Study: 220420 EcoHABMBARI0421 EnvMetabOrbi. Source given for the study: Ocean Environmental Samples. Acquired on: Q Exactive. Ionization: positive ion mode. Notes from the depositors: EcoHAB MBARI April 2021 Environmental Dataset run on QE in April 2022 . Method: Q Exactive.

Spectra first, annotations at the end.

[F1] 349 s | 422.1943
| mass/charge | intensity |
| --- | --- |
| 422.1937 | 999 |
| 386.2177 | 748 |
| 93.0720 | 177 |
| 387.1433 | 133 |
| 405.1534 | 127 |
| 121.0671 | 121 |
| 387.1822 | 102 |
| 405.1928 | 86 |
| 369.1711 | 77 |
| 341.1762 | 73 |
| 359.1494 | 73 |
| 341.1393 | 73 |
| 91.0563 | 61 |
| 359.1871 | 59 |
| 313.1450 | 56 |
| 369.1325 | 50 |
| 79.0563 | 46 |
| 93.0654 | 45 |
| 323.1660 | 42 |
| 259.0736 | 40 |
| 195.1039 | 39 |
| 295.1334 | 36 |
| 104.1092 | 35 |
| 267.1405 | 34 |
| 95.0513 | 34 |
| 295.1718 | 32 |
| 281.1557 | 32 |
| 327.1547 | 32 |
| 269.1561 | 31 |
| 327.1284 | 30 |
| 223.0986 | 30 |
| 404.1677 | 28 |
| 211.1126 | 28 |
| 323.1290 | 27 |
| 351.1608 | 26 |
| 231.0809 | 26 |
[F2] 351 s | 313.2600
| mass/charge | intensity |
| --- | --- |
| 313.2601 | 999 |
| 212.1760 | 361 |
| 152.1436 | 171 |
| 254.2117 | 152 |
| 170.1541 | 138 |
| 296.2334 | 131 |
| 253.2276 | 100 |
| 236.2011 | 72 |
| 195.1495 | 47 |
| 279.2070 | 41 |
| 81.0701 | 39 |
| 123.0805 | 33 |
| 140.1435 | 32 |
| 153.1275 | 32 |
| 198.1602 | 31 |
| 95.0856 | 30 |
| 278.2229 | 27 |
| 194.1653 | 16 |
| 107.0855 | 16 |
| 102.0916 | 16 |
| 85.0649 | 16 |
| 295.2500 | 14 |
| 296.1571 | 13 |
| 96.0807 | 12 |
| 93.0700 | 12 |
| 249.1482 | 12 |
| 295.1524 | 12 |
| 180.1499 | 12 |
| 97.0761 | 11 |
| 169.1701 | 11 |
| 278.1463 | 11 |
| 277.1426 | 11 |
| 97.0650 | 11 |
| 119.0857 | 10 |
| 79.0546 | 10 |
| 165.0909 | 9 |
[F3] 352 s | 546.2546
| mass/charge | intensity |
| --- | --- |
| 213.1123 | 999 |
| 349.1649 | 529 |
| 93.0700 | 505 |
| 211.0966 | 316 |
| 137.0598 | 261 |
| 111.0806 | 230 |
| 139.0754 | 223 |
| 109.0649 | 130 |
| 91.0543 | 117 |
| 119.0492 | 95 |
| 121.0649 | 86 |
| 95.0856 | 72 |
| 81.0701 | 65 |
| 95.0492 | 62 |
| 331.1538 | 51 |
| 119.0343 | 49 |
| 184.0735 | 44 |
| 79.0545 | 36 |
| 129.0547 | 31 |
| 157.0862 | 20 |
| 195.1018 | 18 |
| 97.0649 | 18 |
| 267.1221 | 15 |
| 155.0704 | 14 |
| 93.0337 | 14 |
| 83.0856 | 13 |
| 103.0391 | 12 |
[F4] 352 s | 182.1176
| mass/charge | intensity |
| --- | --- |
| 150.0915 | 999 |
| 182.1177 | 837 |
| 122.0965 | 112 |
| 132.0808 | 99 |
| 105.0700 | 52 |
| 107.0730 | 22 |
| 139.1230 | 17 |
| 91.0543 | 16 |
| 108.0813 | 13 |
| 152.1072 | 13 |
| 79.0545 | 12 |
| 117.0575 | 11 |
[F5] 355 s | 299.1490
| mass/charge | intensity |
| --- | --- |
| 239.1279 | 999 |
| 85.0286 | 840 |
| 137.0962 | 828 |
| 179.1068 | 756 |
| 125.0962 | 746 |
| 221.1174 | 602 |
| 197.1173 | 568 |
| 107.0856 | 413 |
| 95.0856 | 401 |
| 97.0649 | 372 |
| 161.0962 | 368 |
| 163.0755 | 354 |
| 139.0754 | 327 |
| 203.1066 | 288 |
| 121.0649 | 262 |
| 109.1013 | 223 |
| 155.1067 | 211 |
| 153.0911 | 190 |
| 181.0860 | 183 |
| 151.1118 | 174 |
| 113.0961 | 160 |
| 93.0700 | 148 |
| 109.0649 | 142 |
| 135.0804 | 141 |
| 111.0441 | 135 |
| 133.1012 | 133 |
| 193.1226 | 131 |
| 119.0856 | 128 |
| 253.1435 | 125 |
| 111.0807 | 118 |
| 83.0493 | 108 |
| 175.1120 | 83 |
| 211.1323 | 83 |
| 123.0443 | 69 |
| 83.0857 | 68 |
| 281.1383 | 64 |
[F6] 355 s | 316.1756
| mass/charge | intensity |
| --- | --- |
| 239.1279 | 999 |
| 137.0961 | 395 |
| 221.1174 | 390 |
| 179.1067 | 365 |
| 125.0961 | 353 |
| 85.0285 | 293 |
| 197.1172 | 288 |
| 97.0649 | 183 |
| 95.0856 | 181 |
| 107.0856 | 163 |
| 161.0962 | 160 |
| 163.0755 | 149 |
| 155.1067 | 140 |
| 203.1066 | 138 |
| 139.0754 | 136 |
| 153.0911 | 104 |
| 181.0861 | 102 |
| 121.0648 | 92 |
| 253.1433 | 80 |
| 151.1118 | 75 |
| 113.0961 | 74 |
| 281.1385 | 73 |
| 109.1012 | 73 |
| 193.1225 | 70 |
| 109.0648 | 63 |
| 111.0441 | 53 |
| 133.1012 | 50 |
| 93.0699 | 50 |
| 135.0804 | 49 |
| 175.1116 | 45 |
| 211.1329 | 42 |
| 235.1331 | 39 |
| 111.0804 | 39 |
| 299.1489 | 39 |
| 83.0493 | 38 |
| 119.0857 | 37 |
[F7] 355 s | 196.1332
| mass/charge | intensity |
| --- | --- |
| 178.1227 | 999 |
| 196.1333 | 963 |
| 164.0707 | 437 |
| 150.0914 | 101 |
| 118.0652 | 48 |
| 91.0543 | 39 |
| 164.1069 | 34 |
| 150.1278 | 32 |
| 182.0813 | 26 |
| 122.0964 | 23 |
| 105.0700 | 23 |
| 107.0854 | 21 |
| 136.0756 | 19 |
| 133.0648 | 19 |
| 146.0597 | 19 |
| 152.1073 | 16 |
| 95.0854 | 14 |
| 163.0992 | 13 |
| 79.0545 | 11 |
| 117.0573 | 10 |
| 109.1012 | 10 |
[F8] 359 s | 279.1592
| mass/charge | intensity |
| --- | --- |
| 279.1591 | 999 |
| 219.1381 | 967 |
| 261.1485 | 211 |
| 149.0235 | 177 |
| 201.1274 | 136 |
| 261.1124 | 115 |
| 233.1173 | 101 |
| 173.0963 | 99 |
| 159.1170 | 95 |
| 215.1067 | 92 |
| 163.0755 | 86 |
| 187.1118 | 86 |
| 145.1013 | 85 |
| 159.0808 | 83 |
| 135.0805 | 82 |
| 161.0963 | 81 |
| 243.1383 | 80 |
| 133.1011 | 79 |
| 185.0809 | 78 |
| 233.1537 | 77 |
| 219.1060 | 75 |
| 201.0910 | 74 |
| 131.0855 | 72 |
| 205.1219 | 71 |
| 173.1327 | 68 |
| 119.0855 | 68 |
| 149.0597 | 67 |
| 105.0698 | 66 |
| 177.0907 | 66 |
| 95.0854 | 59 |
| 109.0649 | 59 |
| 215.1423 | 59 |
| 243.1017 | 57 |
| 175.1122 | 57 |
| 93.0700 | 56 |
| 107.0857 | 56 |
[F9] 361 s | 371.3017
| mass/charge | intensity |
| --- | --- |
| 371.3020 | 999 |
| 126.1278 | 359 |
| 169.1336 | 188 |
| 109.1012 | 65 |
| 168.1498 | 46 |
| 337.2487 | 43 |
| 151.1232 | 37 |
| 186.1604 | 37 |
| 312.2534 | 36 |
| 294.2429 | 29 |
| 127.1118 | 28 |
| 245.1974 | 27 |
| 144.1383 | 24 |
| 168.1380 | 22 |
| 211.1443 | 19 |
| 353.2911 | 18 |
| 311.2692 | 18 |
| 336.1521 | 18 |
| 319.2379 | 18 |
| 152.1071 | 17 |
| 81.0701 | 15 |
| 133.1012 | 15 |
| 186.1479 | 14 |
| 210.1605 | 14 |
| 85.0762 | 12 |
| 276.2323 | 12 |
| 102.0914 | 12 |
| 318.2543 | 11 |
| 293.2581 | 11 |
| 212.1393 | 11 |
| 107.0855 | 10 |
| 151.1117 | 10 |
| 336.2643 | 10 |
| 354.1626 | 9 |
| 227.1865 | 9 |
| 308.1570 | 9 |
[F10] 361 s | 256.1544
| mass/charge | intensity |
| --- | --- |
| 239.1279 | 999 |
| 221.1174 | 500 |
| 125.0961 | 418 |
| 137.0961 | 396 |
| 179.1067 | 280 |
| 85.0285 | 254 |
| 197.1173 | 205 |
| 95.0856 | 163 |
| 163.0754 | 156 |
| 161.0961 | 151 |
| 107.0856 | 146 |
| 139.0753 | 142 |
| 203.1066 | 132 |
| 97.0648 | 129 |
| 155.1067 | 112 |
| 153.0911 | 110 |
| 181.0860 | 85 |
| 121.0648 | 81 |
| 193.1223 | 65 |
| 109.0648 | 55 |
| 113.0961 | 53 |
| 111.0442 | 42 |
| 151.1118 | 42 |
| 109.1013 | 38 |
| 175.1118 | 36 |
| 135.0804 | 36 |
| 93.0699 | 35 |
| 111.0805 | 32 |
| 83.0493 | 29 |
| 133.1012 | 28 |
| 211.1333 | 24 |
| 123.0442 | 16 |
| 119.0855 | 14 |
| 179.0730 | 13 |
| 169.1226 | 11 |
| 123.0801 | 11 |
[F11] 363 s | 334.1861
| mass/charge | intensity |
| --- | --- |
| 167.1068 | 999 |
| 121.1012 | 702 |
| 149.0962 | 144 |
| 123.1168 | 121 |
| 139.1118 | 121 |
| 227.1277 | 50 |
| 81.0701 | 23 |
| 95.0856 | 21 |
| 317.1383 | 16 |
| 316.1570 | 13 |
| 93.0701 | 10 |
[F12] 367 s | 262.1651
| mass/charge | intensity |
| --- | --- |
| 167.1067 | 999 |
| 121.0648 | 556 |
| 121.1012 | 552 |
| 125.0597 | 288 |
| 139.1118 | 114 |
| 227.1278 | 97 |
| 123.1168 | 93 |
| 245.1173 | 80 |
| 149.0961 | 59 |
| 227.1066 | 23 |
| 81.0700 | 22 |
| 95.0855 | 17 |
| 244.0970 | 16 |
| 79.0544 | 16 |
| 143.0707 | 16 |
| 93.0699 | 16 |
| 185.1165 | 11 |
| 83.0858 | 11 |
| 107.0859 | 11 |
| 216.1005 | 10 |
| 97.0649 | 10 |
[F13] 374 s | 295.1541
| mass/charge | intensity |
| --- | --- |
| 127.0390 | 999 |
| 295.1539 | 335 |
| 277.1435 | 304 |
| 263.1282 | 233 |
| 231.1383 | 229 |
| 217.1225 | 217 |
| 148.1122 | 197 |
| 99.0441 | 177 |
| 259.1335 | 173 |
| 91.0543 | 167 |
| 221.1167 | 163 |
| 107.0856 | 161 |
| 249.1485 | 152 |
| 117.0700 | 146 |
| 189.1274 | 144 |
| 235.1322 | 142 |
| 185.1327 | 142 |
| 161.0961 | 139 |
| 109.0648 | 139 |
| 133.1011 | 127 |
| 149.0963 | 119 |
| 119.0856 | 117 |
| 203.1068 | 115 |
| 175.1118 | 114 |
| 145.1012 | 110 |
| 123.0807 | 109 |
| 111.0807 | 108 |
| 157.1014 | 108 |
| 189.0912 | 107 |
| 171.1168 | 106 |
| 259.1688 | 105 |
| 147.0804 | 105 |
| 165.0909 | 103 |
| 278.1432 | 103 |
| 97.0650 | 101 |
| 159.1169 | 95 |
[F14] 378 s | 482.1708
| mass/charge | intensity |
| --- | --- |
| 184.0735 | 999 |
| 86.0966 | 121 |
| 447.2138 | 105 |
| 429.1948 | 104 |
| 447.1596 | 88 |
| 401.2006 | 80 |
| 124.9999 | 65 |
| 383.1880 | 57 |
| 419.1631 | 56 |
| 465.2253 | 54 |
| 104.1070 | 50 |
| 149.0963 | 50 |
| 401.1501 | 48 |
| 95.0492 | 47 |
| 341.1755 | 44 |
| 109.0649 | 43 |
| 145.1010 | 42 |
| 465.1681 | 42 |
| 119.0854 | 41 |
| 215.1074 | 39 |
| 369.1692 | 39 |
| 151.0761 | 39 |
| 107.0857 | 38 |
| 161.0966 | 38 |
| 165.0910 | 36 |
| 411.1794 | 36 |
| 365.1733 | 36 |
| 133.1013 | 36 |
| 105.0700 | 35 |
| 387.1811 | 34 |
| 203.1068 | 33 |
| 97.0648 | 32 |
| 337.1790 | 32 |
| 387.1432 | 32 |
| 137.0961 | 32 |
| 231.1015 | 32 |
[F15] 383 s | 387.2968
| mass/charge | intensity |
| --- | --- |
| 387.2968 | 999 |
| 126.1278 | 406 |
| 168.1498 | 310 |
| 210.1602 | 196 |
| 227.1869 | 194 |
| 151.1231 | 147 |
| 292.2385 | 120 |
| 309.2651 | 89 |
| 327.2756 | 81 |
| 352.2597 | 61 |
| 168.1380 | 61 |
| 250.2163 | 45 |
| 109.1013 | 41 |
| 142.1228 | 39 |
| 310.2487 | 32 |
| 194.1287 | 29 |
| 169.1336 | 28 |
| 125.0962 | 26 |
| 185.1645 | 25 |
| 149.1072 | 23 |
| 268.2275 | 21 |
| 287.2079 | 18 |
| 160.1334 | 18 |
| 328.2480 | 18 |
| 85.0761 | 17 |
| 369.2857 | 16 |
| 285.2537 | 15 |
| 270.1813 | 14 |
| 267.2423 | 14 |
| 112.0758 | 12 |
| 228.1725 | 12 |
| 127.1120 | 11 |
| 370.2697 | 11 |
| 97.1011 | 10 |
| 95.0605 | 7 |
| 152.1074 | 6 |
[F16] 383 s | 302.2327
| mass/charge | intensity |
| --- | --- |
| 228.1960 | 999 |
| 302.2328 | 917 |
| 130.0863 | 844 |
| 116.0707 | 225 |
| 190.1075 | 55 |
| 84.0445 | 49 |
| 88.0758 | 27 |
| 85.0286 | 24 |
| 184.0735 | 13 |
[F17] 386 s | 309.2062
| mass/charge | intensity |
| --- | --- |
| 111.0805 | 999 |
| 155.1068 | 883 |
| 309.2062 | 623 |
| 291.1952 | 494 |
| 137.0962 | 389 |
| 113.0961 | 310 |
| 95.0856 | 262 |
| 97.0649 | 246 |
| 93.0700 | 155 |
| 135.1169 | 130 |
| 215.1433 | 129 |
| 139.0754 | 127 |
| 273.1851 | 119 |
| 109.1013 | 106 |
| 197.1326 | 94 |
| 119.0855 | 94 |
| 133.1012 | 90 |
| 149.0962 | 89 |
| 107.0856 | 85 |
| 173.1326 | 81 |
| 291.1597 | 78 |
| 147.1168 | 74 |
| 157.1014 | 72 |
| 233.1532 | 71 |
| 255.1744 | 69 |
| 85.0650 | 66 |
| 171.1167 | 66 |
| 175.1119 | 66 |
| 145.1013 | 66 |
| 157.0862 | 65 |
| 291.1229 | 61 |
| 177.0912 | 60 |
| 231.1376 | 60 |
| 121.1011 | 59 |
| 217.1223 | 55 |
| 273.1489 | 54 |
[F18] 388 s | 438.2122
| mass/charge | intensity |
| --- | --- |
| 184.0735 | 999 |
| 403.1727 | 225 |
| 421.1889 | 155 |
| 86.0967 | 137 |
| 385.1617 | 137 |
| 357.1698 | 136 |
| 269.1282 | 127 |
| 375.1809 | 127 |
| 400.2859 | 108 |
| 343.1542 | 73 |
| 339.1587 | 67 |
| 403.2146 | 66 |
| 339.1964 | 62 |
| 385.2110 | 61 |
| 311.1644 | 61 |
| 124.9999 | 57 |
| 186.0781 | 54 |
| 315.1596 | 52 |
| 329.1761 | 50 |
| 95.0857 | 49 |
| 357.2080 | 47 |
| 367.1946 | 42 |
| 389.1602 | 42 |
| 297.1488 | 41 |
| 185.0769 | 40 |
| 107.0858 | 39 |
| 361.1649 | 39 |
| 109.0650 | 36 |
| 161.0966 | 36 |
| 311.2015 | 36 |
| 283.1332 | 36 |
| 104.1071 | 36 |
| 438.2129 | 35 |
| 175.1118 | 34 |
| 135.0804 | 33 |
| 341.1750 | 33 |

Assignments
F1 (422.1943): No confident match or formula.
F2 (313.2600): C16H33N4O2+; most likely C16H32N4O2 as [M+H]+. No structure assigned.
Peak formulas, by exact mass: 81.0701 C6H9+; 85.0649 C5H9O+; 95.0856 C7H11+; 102.0916 C5H12NO+; 107.0855 C8H11+; 123.0805 C8H11O+; 140.1435 C9H18N+; 152.1436 C10H18N+; 153.1275 C10H17O+; 170.1541 C10H20NO+; 194.1653 C11H20N3+; 195.1495 C11H19N2O+; 198.1602 C10H20N3O+; 212.1760 C11H22N3O+; 236.2011 C15H26NO+ loss of CH7N3O; 253.2276 C15H29N2O+ loss of CH4N2O; 254.2117 C15H28NO2+ loss of CH5N3; 278.2229 C16H28N3O+ loss of H2O + NH3; 296.2334 C16H30N3O2+ loss of NH3; 313.2601 precursor
F3 (546.2546): C25H40NO12+; most likely C25H36O12 as [M+NH4]+. No structure assigned.
Peak formulas, by exact mass: 81.0701 C6H9+; 91.0543 C7H7+; 93.0700 C7H9+; 95.0492 C6H7O+; 95.0856 C7H11+; 109.0649 C7H9O+; 111.0806 C7H11O+; 119.0343 C4H7O4+; 119.0492 C8H7O+; 121.0649 C8H9O+; 137.0598 C8H9O2+; 139.0754 C8H11O2+; 211.0966 C11H15O4+; 213.1123 C11H17O4+; 349.1649 C19H25O6+
F4 (182.1176): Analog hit: 5-acetyl-2,6-dimethyl-2,3-dihydro-1H-pyridin-4-one | CC(=O)C1=C(C)NC(C)CC1=O | [M+H]+ | delta +14.0157 | +CH2. (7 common, 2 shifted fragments) That gives C10H15NO2 ([M+H]+). Likely change: one more CH2 (methylated form or homolog). The scaffold is a hypothesis.
Peak formulas, by exact mass: 79.0545 C6H7+; 91.0543 C7H7+ loss of C3H9NO2; 105.0700 C8H9+ loss of C2H7NO2; 108.0813 C7H10N+ loss of C3H6O2; 122.0965 C8H12N+ loss of C2H4O2; 132.0808 C9H10N+ loss of CH6O2; 150.0915 C9H12NO+ loss of CH4O; 182.1177 precursor
F5 (299.1490): C15H23O6+; most likely C15H22O6 as [M+H]+. No structure assigned.
Peak formulas, by exact mass: 83.0493 C5H7O+; 83.0857 C6H11+; 85.0286 C4H5O2+; 93.0700 C7H9+; 95.0856 C7H11+; 97.0649 C6H9O+; 107.0856 C8H11+; 109.0649 C7H9O+; 109.1013 C8H13+; 111.0441 C6H7O2+; 111.0807 C7H11O+; 113.0961 C7H13O+; 119.0856 C9H11+; 121.0649 C8H9O+; 123.0443 C7H7O2+; 125.0962 C8H13O+; 133.1012 C10H13+; 135.0804 C9H11O+; 137.0962 C9H13O+; 139.0754 C8H11O2+; 151.1118 C10H15O+; 153.0911 C9H13O2+; 155.1067 C9H15O2+; 161.0962 C11H13O+; 163.0755 C10H11O2+; 175.1120 C12H15O+; 179.1068 C11H15O2+; 181.0860 C10H13O3+; 193.1226 C12H17O2+; 197.1173 C11H17O3+; 203.1066 C13H15O2+ loss of C2H8O4; 211.1323 C12H19O3+ loss of C3H4O3; 221.1174 C13H17O3+ loss of C2H6O3; 239.1279 C13H19O4+ loss of C2H4O2; 253.1435 C14H21O4+ loss of CH2O2; 281.1383 C15H21O5+ loss of H2O
F6 (316.1756): Composition C15H26NO6+; not identified further.
Peak formulas, by exact mass: 85.0285 C4H5O2+; 93.0699 C7H9+; 95.0856 C7H11+; 97.0649 C6H9O+; 107.0856 C8H11+; 109.0648 C7H9O+; 109.1012 C8H13+; 111.0441 C6H7O2+; 113.0961 C7H13O+; 121.0648 C8H9O+; 125.0961 C8H13O+; 133.1012 C10H13+; 135.0804 C9H11O+; 137.0961 C9H13O+; 139.0754 C8H11O2+; 151.1118 C10H15O+; 153.0911 C9H13O2+; 155.1067 C9H15O2+; 161.0962 C11H13O+; 163.0755 C10H11O2+; 175.1116 C12H15O+; 179.1067 C11H15O2+; 181.0861 C10H13O3+; 193.1225 C12H17O2+; 197.1172 C11H17O3+; 203.1066 C13H15O2+; 211.1329 C12H19O3+; 221.1174 C13H17O3+ loss of C2H9NO3; 239.1279 C13H19O4+ loss of C2H7NO2; 253.1433 C14H21O4+ loss of CH5NO2; 281.1385 C15H21O5+ loss of H2O + NH3
F7 (196.1332): Composition C11H18NO2+; not identified further.
Peak formulas, by exact mass: 118.0652 C8H8N+ loss of C3H10O2; 150.0914 C9H12NO+ loss of C2H6O; 178.1227 C11H16NO+ loss of H2O; 196.1333 precursor
F8 (279.1592): Composition C16H23O4+; not identified further.
Peak formulas, by exact mass: 93.0700 C7H9+; 95.0854 C7H11+; 105.0698 C8H9+; 107.0857 C8H11+; 109.0649 C7H9O+; 119.0855 C9H11+; 131.0855 C10H11+; 133.1011 C10H13+; 135.0805 C9H11O+; 145.1013 C11H13+; 149.0235 C8H5O3+; 149.0597 C9H9O2+; 159.0808 C11H11O+; 159.1170 C12H15+; 161.0963 C11H13O+; 163.0755 C10H11O2+; 173.0963 C12H13O+; 173.1327 C13H17+; 175.1122 C12H15O+; 177.0907 C11H13O2+; 185.0809 C9H13O4+ loss of C7H10; 187.1118 C13H15O+ loss of C3H8O3; 201.0910 C13H13O2+ loss of C3H10O2; 201.1274 C14H17O+ loss of C2H6O3; 205.1219 C13H17O2+ loss of C3H6O2; 215.1067 C14H15O2+ loss of C2H8O2; 215.1423 C15H19O+ loss of CH2O2 + H2O; 219.1381 C14H19O2+ loss of C2H4O2; 233.1173 C14H17O3+ loss of C2H6O; 233.1537 C15H21O2+ loss of CH2O2; 243.1383 C16H19O2+ loss of 2 H2O; 261.1485 C16H21O3+ loss of H2O; 279.1591 precursor
F9 (371.3017): Best ion formula, uncertain: C19H39N4O3+.
Peak formulas, by exact mass: 81.0701 C6H9+; 109.1012 C8H13+; 126.1278 C8H16N+; 127.1118 C8H15O+; 133.1012 C10H13+; 144.1383 C8H18NO+; 151.1232 C9H15N2+; 152.1071 C9H14NO+; 168.1380 C10H18NO+; 168.1498 C9H18N3+; 169.1336 C9H17N2O+; 186.1604 C9H20N3O+; 211.1443 C11H19N2O2+; 245.1974 C11H25N4O2+; 294.2429 C18H32NO2+ loss of CH7N3O; 311.2692 C18H35N2O2+ loss of CH4N2O; 312.2534 C18H34NO3+ loss of CH5N3; 353.2911 C19H37N4O2+ loss of H2O; 371.3020 precursor
F10 (256.1544): Composition C13H22NO4+; not identified further.
Peak formulas, by exact mass: 85.0285 C4H5O2+; 95.0856 C7H11+; 97.0648 C6H9O+; 107.0856 C8H11+; 109.0648 C7H9O+; 111.0442 C6H7O2+; 113.0961 C7H13O+; 121.0648 C8H9O+; 125.0961 C8H13O+; 137.0961 C9H13O+; 139.0753 C8H11O2+; 151.1118 C10H15O+; 153.0911 C9H13O2+; 155.1067 C9H15O2+; 161.0961 C11H13O+ loss of C2H9NO3; 163.0754 C10H11O2+ loss of C3H11NO2; 179.1067 C11H15O2+ loss of C2H7NO2; 181.0860 C10H13O3+ loss of C3H9NO; 193.1223 C12H17O2+ loss of CH5NO2; 197.1173 C11H17O3+ loss of C2H5NO; 203.1066 C13H15O2+ loss of 2 H2O + NH3; 221.1174 C13H17O3+ loss of H2O + NH3; 239.1279 C13H19O4+ loss of NH3
F11 (334.1861): Composition C15H28NO7+; not identified further.
Peak formulas, by exact mass: 121.1012 C9H13+; 123.1168 C9H15+; 139.1118 C9H15O+; 149.0962 C10H13O+; 167.1068 C10H15O2+; 227.1277 C12H19O4+
F12 (262.1651): Composition C12H24NO5+; not identified further.
Peak formulas, by exact mass: 121.0648 C8H9O+; 121.1012 C9H13+; 123.1168 C9H15+; 125.0597 C7H9O2+; 139.1118 C9H15O+; 149.0961 C10H13O+; 167.1067 C10H15O2+ loss of C2H9NO3; 227.1278 C12H19O4+ loss of H2O + NH3
F13 (295.1541): C16H23O5+; most likely C16H22O5 as [M+H]+. No structure assigned.
Peak formulas, by exact mass: 91.0543 C7H7+; 97.0650 C6H9O+; 99.0441 C5H7O2+; 107.0856 C8H11+; 109.0648 C7H9O+; 111.0807 C7H11O+; 117.0700 C9H9+; 119.0856 C9H11+; 123.0807 C8H11O+; 127.0390 C6H7O3+; 133.1011 C10H13+; 145.1012 C11H13+; 147.0804 C10H11O+; 149.0963 C10H13O+; 157.1014 C12H13+; 159.1169 C12H15+; 161.0961 C11H13O+; 165.0909 C10H13O2+; 171.1168 C13H15+; 175.1118 C12H15O+; 185.1327 C14H17+; 189.0912 C12H13O2+; 189.1274 C13H17O+; 203.1068 C13H15O2+ loss of C3H8O3; 217.1225 C14H17O2+ loss of C2H6O3; 221.1167 C13H17O3+ loss of C3H6O2; 231.1383 C15H19O2+ loss of CH2O2 + H2O; 235.1322 C14H19O3+ loss of C2H4O2; 249.1485 C15H21O3+ loss of CH2O2; 259.1335 C16H19O3+ loss of 2 H2O; 263.1282 C15H19O4+ loss of CH4O; 277.1435 C16H21O4+ loss of H2O; 295.1539 precursor
F14 (482.1708): Not annotated.
F15 (387.2968): Formula only (level 4): C19H38N4O4, [M+H]+.
Peak formulas, by exact mass: 85.0761 C4H9N2+; 109.1013 C8H13+; 125.0962 C8H13O+; 126.1278 C8H16N+; 142.1228 C8H16NO+; 149.1072 C9H13N2+; 151.1231 C9H15N2+; 160.1334 C8H18NO2+; 168.1380 C10H18NO+; 168.1498 C9H18N3+; 169.1336 C9H17N2O+; 185.1645 C10H21N2O+; 194.1287 C10H16N3O+; 210.1602 C11H20N3O+; 227.1869 C11H23N4O+; 250.2163 C16H28NO+; 268.2275 C16H30NO2+; 287.2079 C13H27N4O3+; 292.2385 C17H30N3O+ loss of C2H9NO3; 309.2651 C17H33N4O+ loss of C2H6O3; 310.2487 C17H32N3O2+ loss of C2H7NO2; 327.2756 C17H35N4O2+ loss of C2H4O2; 328.2480 C18H34NO4+ loss of CH5N3; 352.2597 C19H34N3O3+ loss of H2O + NH3; 369.2857 C19H37N4O3+ loss of H2O; 387.2968 precursor
F16 (302.2327): Composition C16H32NO4+; not identified further.
Peak formulas, by exact mass: 84.0445 C4H6NO+; 116.0707 C5H10NO2+; 130.0863 C6H12NO2+; 190.1075 C8H16NO4+; 228.1960 C13H26NO2+ loss of C3H6O2; 302.2328 precursor
F17 (309.2062): Composition C18H29O4+; not identified further.
Peak formulas, by exact mass: 85.0650 C5H9O+; 93.0700 C7H9+; 95.0856 C7H11+; 97.0649 C6H9O+; 107.0856 C8H11+; 109.1013 C8H13+; 111.0805 C7H11O+; 113.0961 C7H13O+; 119.0855 C9H11+; 121.1011 C9H13+; 133.1012 C10H13+; 135.1169 C10H15+; 137.0962 C9H13O+; 139.0754 C8H11O2+; 145.1013 C11H13+; 147.1168 C11H15+; 149.0962 C10H13O+; 155.1068 C9H15O2+; 157.0862 C8H13O3+; 157.1014 C12H13+; 173.1326 C13H17+; 175.1119 C12H15O+; 177.0912 C11H13O2+; 197.1326 C15H17+; 215.1433 C15H19O+ loss of C3H10O3; 231.1376 C15H19O2+ loss of C3H10O2; 233.1532 C15H21O2+ loss of C3H8O2; 255.1744 C18H23O+ loss of 3 H2O; 273.1851 C18H25O2+ loss of 2 H2O; 291.1952 C18H27O3+ loss of H2O; 309.2062 precursor
F18 (438.2122): Unassigned.
